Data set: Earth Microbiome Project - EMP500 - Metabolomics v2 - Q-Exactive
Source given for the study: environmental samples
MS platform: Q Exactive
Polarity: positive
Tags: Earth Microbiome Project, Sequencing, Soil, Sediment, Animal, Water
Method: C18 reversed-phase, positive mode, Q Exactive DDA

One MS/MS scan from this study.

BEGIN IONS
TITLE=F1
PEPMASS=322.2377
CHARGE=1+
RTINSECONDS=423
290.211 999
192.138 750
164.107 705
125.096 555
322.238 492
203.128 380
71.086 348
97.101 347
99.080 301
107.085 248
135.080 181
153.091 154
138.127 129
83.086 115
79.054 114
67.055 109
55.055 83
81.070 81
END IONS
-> C19H32NO3+; most likely C19H31NO3 as [M+H]+. No structure assigned. Class: Organooxygen compounds.
Peak assignments: 55.055 C4H7+; 67.055 C5H7+; 71.086 C5H11+; 79.054 C6H7+; 81.070 C6H9+; 83.086 C6H11+; 97.101 C7H13+; 99.080 C6H11O+; 107.085 C8H11+; 125.096 C8H13O+; 135.080 C9H11O+; 138.127 C9H16N+; 153.091 C9H13O2+; 164.107 C10H14NO+; 192.138 C12H18NO+; 290.211 C18H28NO2+ (loss of CH4O); 322.238 precursor
